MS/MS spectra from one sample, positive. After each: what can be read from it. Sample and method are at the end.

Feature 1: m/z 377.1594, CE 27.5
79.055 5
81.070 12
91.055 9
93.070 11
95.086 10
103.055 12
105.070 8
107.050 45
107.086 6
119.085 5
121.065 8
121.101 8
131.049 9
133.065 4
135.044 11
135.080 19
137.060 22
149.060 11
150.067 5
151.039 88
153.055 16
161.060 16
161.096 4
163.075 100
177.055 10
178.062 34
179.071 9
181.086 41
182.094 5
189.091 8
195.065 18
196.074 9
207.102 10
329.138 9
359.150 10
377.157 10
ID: Ion formula C20H25O7+; adduct and structure open.
Assigned peaks: 377.157: precursor | 359.150: C20H23O6+ (loss of H2O) | 329.138: C19H21O5+ (loss of CH4O2) | 207.102: C12H15O3+ (loss of C8H10O4) | 195.065: C10H11O4+ (loss of C10H14O3) | 189.091: C12H13O2+ (loss of C8H12O5) | 181.086: C10H13O3+ (loss of C10H12O4) | 179.071: C10H11O3+ (loss of C10H14O4) | 178.062: C10H10O3+• | 177.055: C10H9O3+ | 163.075: C10H11O2+ | 161.096: C11H13O+ | 161.060: C10H9O2+ | 153.055: C8H9O3+ | 151.039: C8H7O3+ | 149.060: C9H9O2+ | 137.060: C8H9O2+ | 135.080: C9H11O+ | 135.044: C8H7O2+ | 133.065: C9H9O+ | 131.049: C9H7O+ | 121.101: C9H13+ | 121.065: C8H9O+ | 119.085: C9H11+ | 107.086: C8H11+ | 107.050: C7H7O+ | 105.070: C8H9+ | 103.055: C8H7+ | 95.086: C7H11+ | 93.070: C7H9+ | 91.055: C7H7+ | 81.070: C6H9+ | 79.055: C6H7+

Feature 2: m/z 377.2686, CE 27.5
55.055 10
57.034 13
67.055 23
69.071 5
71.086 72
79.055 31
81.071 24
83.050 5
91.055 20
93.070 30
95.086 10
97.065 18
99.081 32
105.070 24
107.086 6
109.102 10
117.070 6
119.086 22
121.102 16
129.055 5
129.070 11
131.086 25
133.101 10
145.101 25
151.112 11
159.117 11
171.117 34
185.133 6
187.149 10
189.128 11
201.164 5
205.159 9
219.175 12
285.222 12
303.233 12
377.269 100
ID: Ion formula C23H37O4+; adduct and structure open.
Assigned peaks: 377.269: precursor | 303.233: C20H31O2+ (loss of C3H6O2) | 285.222: C20H29O+ (loss of C3H8O3) | 219.175: C15H23O+ (loss of C8H14O3) | 205.159: C14H21O+ (loss of C9H16O3) | 201.164: C15H21+ (loss of C8H16O4) | 189.128: C13H17O+ (loss of C10H20O3) | 187.149: C14H19+ (loss of C9H18O4) | 185.133: C14H17+ (loss of C9H20O4) | 171.117: C13H15+ | 159.117: C12H15+ | 151.112: C10H15O+ | 145.101: C11H13+ | 133.101: C10H13+ | 131.086: C10H11+ | 129.070: C10H9+ | 129.055: C6H9O3+ | 121.102: C9H13+ | 119.086: C9H11+ | 117.070: C9H9+ | 109.102: C8H13+ | 107.086: C8H11+ | 105.070: C8H9+ | 99.081: C6H11O+ | 97.065: C6H9O+ | 95.086: C7H11+ | 93.070: C7H9+ | 91.055: C7H7+ | 83.050: C5H7O+ | 81.071: C6H9+ | 79.055: C6H7+ | 71.086: C5H11+ | 69.071: C5H9+ | 67.055: C5H7+ | 57.034: C3H5O+ | 55.055: C4H7+

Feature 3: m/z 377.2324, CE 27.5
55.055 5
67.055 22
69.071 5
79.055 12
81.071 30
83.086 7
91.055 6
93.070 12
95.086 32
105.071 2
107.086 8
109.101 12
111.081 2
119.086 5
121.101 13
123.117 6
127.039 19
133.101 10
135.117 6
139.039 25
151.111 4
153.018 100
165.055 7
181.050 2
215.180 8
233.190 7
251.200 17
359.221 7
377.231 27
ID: Ion formula C22H33O5+; adduct and structure open.
Assigned peaks: 377.231: precursor | 251.200: C16H27O2+ (loss of C6H6O3) | 233.190: C16H25O+ (loss of C6H8O4) | 215.180: C16H23+ (loss of C6H10O5) | 165.055: C9H9O3+ | 153.018: C7H5O4+ | 139.039: C7H7O3+ | 135.117: C10H15+ | 133.101: C10H13+ | 127.039: C6H7O3+ | 123.117: C9H15+ | 121.101: C9H13+ | 119.086: C9H11+ | 109.101: C8H13+ | 107.086: C8H11+ | 95.086: C7H11+ | 93.070: C7H9+ | 91.055: C7H7+ | 83.086: C6H11+ | 81.071: C6H9+ | 79.055: C6H7+ | 69.071: C5H9+ | 67.055: C5H7+ | 55.055: C4H7+

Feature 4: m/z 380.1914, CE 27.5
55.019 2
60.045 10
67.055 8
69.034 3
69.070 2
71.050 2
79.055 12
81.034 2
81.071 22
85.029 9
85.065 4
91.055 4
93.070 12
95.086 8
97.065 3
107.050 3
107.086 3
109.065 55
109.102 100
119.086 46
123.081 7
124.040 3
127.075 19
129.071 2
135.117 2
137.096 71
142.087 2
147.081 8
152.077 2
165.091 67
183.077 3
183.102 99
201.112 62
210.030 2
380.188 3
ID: Ion formula C16H30NO9+; adduct and structure open.
Assigned peaks: 380.188: precursor | 201.112: C10H17O4+ (loss of C6H13NO5) | 183.102: C10H15O3+ (loss of C6H15NO6) | 165.091: C10H13O2+ | 147.081: C10H11O+ | 137.096: C9H13O+ | 127.075: C7H11O2+ | 123.081: C8H11O+ | 119.086: C9H11+ | 109.102: C8H13+ | 109.065: C7H9O+ | 95.086: C7H11+ | 93.070: C7H9+ | 91.055: C7H7+ | 85.029: C4H5O2+ | 81.071: C6H9+ | 79.055: C6H7+ | 67.055: C5H7+

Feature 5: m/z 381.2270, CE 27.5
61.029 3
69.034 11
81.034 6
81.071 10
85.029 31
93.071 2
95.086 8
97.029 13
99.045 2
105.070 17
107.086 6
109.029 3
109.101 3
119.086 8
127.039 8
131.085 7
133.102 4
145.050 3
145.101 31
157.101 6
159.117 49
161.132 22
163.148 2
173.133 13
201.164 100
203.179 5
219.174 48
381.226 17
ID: Ion formula C21H33O6+; adduct and structure open. Class: Prenol lipids.
Assigned peaks: 381.226: precursor | 219.174: C15H23O+ (loss of C6H10O5) | 203.179: C15H23+ (loss of C6H10O6) | 201.164: C15H21+ (loss of C6H12O6) | 173.133: C13H17+ | 161.132: C12H17+ | 159.117: C12H15+ | 157.101: C12H13+ | 145.101: C11H13+ | 133.102: C10H13+ | 131.085: C10H11+ | 127.039: C6H7O3+ | 119.086: C9H11+ | 107.086: C8H11+ | 105.070: C8H9+ | 97.029: C5H5O2+ | 95.086: C7H11+ | 85.029: C4H5O2+ | 81.071: C6H9+ | 81.034: C5H5O+ | 69.034: C4H5O+

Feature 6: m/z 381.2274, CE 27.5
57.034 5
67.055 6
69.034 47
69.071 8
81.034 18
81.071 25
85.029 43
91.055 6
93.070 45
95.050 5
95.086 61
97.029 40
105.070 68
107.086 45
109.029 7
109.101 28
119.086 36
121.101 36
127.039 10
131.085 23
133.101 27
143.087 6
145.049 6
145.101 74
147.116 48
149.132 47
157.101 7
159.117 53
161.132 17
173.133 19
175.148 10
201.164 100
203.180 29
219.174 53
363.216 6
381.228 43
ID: Ion formula C21H33O6+; adduct and structure open. Class: Prenol lipids.
Assigned peaks: 381.228: precursor | 219.174: C15H23O+ (loss of C6H10O5) | 203.180: C15H23+ (loss of C6H10O6) | 201.164: C15H21+ (loss of C6H12O6) | 175.148: C13H19+ | 173.133: C13H17+ | 161.132: C12H17+ | 159.117: C12H15+ | 157.101: C12H13+ | 149.132: C11H17+ | 147.116: C11H15+ | 145.101: C11H13+ | 145.049: C6H9O4+ | 143.087: C11H11+ | 133.101: C10H13+ | 131.085: C10H11+ | 127.039: C6H7O3+ | 121.101: C9H13+ | 119.086: C9H11+ | 109.101: C8H13+ | 109.029: C6H5O2+ | 107.086: C8H11+ | 105.070: C8H9+ | 97.029: C5H5O2+ | 95.086: C7H11+ | 95.050: C6H7O+ | 93.070: C7H9+ | 91.055: C7H7+ | 85.029: C4H5O2+ | 81.071: C6H9+ | 81.034: C5H5O+ | 69.071: C5H9+ | 69.034: C4H5O+ | 67.055: C5H7+ | 57.034: C3H5O+

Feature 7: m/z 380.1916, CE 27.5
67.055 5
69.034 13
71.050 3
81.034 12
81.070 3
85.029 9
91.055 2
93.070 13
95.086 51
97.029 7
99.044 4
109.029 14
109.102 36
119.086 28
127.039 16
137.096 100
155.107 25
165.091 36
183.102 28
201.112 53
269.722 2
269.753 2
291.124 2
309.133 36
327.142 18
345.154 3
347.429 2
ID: Likely formula C16H26O9 ([M+NH4]+, ion C16H30NO9+).
Assigned peaks: 309.133: C16H21O6+ (loss of H9NO3) | 201.112: C10H17O4+ (loss of C6H13NO5) | 183.102: C10H15O3+ (loss of C6H15NO6) | 165.091: C10H13O2+ | 155.107: C9H15O2+ | 137.096: C9H13O+ | 127.039: C6H7O3+ | 119.086: C9H11+ | 109.102: C8H13+ | 109.029: C6H5O2+ | 99.044: C5H7O2+ | 97.029: C5H5O2+ | 95.086: C7H11+ | 93.070: C7H9+ | 85.029: C4H5O2+ | 81.034: C5H5O+ | 69.034: C4H5O+ | 67.055: C5H7+

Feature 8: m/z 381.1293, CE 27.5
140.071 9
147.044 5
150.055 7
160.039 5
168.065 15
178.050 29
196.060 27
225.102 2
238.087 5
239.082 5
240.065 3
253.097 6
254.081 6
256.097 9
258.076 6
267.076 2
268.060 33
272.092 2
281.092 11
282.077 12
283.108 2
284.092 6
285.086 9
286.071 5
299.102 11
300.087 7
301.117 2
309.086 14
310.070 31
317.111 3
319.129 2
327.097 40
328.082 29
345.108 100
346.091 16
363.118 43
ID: Likely formula C17H20N2O8 ([M+H]+, ion C17H21N2O8+).
Assigned peaks: 363.118: C17H19N2O7+ (loss of H2O) | 345.108: C17H17N2O6+ (loss of 2 H2O) | 328.082: C17H14NO6+ (loss of 2 H2O + NH3) | 327.097: C17H15N2O5+ (loss of 3 H2O) | 310.070: C17H12NO5+ (loss of H9NO3) | 300.087: C16H14NO5+ (loss of CH7NO3) | 286.071: C15H12NO5+ (loss of C2H9NO3) | 284.092: C16H14NO4+ (loss of CH7NO4) | 282.077: C16H12NO4+ (loss of CH9NO4) | 281.092: C16H13N2O3+ (loss of CH8O5) | 268.060: C15H10NO4+ (loss of C2H11NO4) | 258.076: C14H12NO4+ (loss of C3H9NO4) | 256.097: C15H14NO3+ (loss of C2H7NO5) | 254.081: C15H12NO3+ (loss of C2H9NO5) | 253.097: C15H13N2O2+ (loss of C2H8O6) | 239.082: C14H11N2O2+ (loss of C3H10O6) | 238.087: C15H12NO2+ (loss of C2H9NO6) | 196.060: C9H10NO4+ (loss of C8H11NO4) | 178.050: C9H8NO3+ | 168.065: C8H10NO3+ | 160.039: C9H6NO2+ | 150.055: C8H8NO2+ | 147.044: C9H7O2+ | 140.071: C7H10NO2+

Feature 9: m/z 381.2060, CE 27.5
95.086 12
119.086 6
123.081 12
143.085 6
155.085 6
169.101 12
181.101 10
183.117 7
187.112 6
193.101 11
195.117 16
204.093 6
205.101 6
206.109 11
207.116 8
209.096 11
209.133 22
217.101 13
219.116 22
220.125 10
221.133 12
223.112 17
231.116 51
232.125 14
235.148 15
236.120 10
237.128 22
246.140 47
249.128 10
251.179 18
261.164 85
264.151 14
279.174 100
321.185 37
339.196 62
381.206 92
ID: Best ion formula, uncertain: C24H29O4+.
Assigned peaks: 381.206: precursor | 339.196: C22H27O3+ (loss of C2H2O) | 321.185: C22H25O2+ (loss of C2H4O2) | 279.174: C20H23O+ (loss of C4H6O3) | 264.151: C19H20O+• | 261.164: C20H21+ (loss of C4H8O4) | 251.179: C19H23+ (loss of C5H6O4) | 249.128: C18H17O+ (loss of C6H12O3) | 246.140: C19H18+• | 237.128: C17H17O+ (loss of C7H12O3) | 236.120: C17H16O+• | 235.148: C18H19+ (loss of C6H10O4) | 232.125: C18H16+• | 231.116: C18H15+ (loss of C6H14O4) | 223.112: C16H15O+ (loss of C8H14O3) | 221.133: C17H17+ (loss of C7H12O4) | 220.125: C17H16+• | 219.116: C17H15+ (loss of C7H14O4) | 217.101: C17H13+ (loss of C7H16O4) | 209.133: C16H17+ (loss of C8H12O4) | 209.096: C15H13O+ (loss of C9H16O3) | 206.109: C16H14+• | 205.101: C16H13+ (loss of C8H16O4) | 195.117: C15H15+ (loss of C9H14O4) | 193.101: C15H13+ (loss of C9H16O4) | 187.112: C13H15O+ (loss of C11H14O3) | 183.117: C14H15+ (loss of C10H14O4) | 181.101: C14H13+ | 169.101: C13H13+ | 155.085: C12H11+ | 143.085: C11H11+ | 123.081: C8H11O+ | 119.086: C9H11+ | 95.086: C7H11+

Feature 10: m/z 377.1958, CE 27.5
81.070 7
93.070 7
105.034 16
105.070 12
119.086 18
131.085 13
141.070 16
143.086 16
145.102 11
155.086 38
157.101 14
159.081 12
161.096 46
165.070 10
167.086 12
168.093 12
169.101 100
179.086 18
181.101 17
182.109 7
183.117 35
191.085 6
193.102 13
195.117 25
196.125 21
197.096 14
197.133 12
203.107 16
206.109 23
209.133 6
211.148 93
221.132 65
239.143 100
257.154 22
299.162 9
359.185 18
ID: Ion formula C21H29O6+; adduct and structure open.
Assigned peaks: 359.185: C21H27O5+ (loss of H2O) | 257.154: C17H21O2+ (loss of C4H8O4) | 239.143: C17H19O+ (loss of C4H10O5) | 211.148: C16H19+ (loss of C5H10O6) | 209.133: C16H17+ (loss of C5H12O6) | 206.109: C16H14+• | 203.107: C13H15O2+ (loss of C8H14O4) | 197.133: C15H17+ (loss of C6H12O6) | 197.096: C14H13O+ (loss of C7H16O5) | 196.125: C15H16+• | 195.117: C15H15+ (loss of C6H14O6) | 193.102: C15H13+ (loss of C6H16O6) | 191.085: C15H11+ (loss of C6H18O6) | 183.117: C14H15+ (loss of C7H14O6) | 181.101: C14H13+ (loss of C7H16O6) | 179.086: C14H11+ (loss of C7H18O6) | 169.101: C13H13+ | 168.093: C13H12+• | 167.086: C13H11+ | 165.070: C13H9+ | 161.096: C11H13O+ | 159.081: C11H11O+ | 157.101: C12H13+ | 155.086: C12H11+ | 145.102: C11H13+ | 143.086: C11H11+ | 141.070: C11H9+ | 131.085: C10H11+ | 119.086: C9H11+ | 105.070: C8H9+ | 105.034: C7H5O+ | 93.070: C7H9+ | 81.070: C6H9+

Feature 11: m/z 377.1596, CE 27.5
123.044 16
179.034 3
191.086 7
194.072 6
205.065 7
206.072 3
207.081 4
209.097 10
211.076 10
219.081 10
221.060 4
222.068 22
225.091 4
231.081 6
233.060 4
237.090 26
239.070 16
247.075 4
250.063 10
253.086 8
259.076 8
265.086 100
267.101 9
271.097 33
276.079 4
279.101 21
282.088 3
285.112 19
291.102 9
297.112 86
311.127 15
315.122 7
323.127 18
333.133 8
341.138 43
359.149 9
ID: Ion formula C20H25O7+; adduct and structure open.
Assigned peaks: 359.149: C20H23O6+ (loss of H2O) | 341.138: C20H21O5+ (loss of 2 H2O) | 333.133: C18H21O6+ (loss of C2H4O) | 323.127: C20H19O4+ (loss of 3 H2O) | 315.122: C18H19O5+ (loss of C2H6O2) | 311.127: C19H19O4+ (loss of CH6O3) | 297.112: C18H17O4+ (loss of C2H8O3) | 291.102: C19H15O3+ (loss of CH10O4) | 285.112: C17H17O4+ (loss of C3H8O3) | 279.101: C18H15O3+ (loss of C2H10O4) | 271.097: C16H15O4+ (loss of C4H10O3) | 267.101: C17H15O3+ (loss of C3H10O4) | 265.086: C17H13O3+ (loss of C3H12O4) | 259.076: C18H11O2+ (loss of C2H14O5) | 247.075: C17H11O2+ (loss of C3H14O5) | 231.081: C17H11O+ (loss of C3H14O6) | 211.076: C14H11O2+ (loss of C6H14O5) | 209.097: C15H13O+ (loss of C5H12O6) | 205.065: C15H9O+ (loss of C5H16O6) | 191.086: C15H11+ (loss of C5H14O7) | 123.044: C7H7O2+

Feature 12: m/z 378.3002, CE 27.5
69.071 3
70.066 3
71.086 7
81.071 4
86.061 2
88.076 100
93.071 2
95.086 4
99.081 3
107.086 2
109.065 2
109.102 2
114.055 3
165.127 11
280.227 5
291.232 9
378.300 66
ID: Ion formula C23H40NO3+; adduct and structure open.
Assigned peaks: 378.300: precursor | 291.232: C19H31O2+ (loss of C4H9NO) | 280.227: C17H30NO2+ (loss of C6H10O) | 165.127: C11H17O+ | 95.086: C7H11+ | 88.076: C4H10NO+ | 71.086: C5H11+

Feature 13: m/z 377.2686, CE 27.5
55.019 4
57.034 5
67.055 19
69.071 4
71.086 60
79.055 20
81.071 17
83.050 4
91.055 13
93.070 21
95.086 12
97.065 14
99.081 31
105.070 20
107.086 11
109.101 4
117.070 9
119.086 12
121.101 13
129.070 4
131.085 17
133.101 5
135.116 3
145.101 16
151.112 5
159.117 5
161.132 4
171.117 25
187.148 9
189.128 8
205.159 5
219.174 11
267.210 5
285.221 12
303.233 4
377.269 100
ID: Ion formula C23H37O4+; adduct and structure open.
Assigned peaks: 377.269: precursor | 303.233: C20H31O2+ (loss of C3H6O2) | 285.221: C20H29O+ (loss of C3H8O3) | 267.210: C20H27+ (loss of C3H10O4) | 219.174: C15H23O+ (loss of C8H14O3) | 205.159: C14H21O+ (loss of C9H16O3) | 189.128: C13H17O+ (loss of C10H20O3) | 187.148: C14H19+ (loss of C9H18O4) | 171.117: C13H15+ | 161.132: C12H17+ | 159.117: C12H15+ | 151.112: C10H15O+ | 145.101: C11H13+ | 135.116: C10H15+ | 133.101: C10H13+ | 131.085: C10H11+ | 129.070: C10H9+ | 121.101: C9H13+ | 119.086: C9H11+ | 117.070: C9H9+ | 109.101: C8H13+ | 107.086: C8H11+ | 105.070: C8H9+ | 99.081: C6H11O+ | 97.065: C6H9O+ | 95.086: C7H11+ | 93.070: C7H9+ | 91.055: C7H7+ | 83.050: C5H7O+ | 81.071: C6H9+ | 79.055: C6H7+ | 71.086: C5H11+ | 69.071: C5H9+ | 67.055: C5H7+ | 57.034: C3H5O+ | 55.019: C3H3O+

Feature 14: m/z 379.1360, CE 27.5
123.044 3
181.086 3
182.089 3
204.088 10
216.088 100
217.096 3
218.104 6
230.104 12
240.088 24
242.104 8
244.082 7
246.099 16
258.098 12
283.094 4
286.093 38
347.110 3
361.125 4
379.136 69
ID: Likely formula C15H18N6O6 ([M+H]+, ion C15H19N6O6+).
Chance of each structure for C15H18N6O6 [M+H]+: COC(=O)NC(C(=O)O)C(O)Cc1c(C)nc2n(C)c3nc[nH]c3c(=O)n12 (in silico), p=0.22 | something else, p=0.78
Assigned peaks: 379.136: precursor | 361.125: C15H17N6O5+ (loss of H2O) | 286.093: C13H12N5O3+ (loss of C2H7NO3) | 246.099: C11H12N5O2+ (loss of C4H7NO4) | 242.104: C12H12N5O+ (loss of C3H7NO5) | 240.088: C12H10N5O+ (loss of C3H9NO5) | 230.104: C11H12N5O+ (loss of C4H7NO5) | 218.104: C10H12N5O+ (loss of C5H7NO5) | 216.088: C10H10N5O+ (loss of C5H9NO5) | 204.088: C9H10N5O+ (loss of C6H9NO5)

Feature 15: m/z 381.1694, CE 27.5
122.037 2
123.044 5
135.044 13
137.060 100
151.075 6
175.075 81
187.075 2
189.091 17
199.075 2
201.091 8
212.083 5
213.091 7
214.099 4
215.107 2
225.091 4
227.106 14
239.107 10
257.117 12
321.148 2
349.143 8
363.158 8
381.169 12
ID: Ion formula C23H25O5+; adduct and structure open.
Assigned peaks: 381.169: precursor | 363.158: C23H23O4+ (loss of H2O) | 349.143: C22H21O4+ (loss of CH4O) | 257.117: C16H17O3+ (loss of C7H8O2) | 239.107: C16H15O2+ (loss of C7H10O3) | 227.106: C15H15O2+ (loss of C8H10O3) | 225.091: C15H13O2+ (loss of C8H12O3) | 213.091: C14H13O2+ (loss of C9H12O3) | 201.091: C13H13O2+ (loss of C10H12O3) | 189.091: C12H13O2+ (loss of C11H12O3) | 175.075: C11H11O2+ | 151.075: C9H11O2+ | 137.060: C8H9O2+ | 135.044: C8H7O2+ | 123.044: C7H7O2+

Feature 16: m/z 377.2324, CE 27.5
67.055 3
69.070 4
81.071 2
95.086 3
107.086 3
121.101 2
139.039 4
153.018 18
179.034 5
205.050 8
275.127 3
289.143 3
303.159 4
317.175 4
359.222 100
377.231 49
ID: Ion formula C22H33O5+; adduct and structure open.
Assigned peaks: 377.231: precursor | 359.222: C22H31O4+ (loss of H2O) | 317.175: C19H25O4+ (loss of C3H8O) | 303.159: C18H23O4+ (loss of C4H10O) | 205.050: C11H9O4+ (loss of C11H24O) | 179.034: C9H7O4+ (loss of C13H26O) | 153.018: C7H5O4+

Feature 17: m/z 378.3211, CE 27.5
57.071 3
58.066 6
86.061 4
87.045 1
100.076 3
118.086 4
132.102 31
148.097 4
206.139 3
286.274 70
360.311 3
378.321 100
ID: Ion formula C20H44NO5+; adduct and structure open.
Assigned peaks: 378.321: precursor | 286.274: C17H36NO2+ (loss of C3H8O3) | 206.139: C9H20NO4+ (loss of C11H24O) | 148.097: C6H14NO3+ | 132.102: C6H14NO2+ | 118.086: C5H12NO2+ | 100.076: C5H10NO+ | 86.061: C4H8NO+ | 58.066: C3H8N+ | 57.071: C4H9+

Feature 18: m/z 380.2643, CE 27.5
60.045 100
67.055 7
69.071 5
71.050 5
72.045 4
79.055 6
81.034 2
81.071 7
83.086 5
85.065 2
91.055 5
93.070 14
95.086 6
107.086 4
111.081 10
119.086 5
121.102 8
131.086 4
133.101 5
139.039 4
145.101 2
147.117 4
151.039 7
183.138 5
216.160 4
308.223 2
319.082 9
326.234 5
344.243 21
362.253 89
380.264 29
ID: Likely formula C18H37NO7 ([M+H]+, ion C18H38NO7+). Class: Pyrrolidines.
Assigned peaks: 380.264: precursor | 362.253: C18H36NO6+ (loss of H2O) | 344.243: C18H34NO5+ (loss of 2 H2O) | 326.234: C18H32NO4+ (loss of 3 H2O) | 216.160: C11H22NO3+ (loss of C7H16O4) | 183.138: C11H19O2+ (loss of C7H19NO5) | 151.039: C8H7O3+ | 147.117: C11H15+ | 139.039: C7H7O3+ | 133.101: C10H13+ | 131.086: C10H11+ | 121.102: C9H13+ | 119.086: C9H11+ | 111.081: C7H11O+ | 107.086: C8H11+ | 95.086: C7H11+ | 93.070: C7H9+ | 91.055: C7H7+ | 83.086: C6H11+ | 81.071: C6H9+ | 79.055: C6H7+ | 72.045: C3H6NO+ | 71.050: C4H7O+ | 69.071: C5H9+ | 67.055: C5H7+ | 60.045: C2H6NO+

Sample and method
Organism listed for the study: Taxus wallichiana var. chinensis
Acquired on: Q Exactive
Title: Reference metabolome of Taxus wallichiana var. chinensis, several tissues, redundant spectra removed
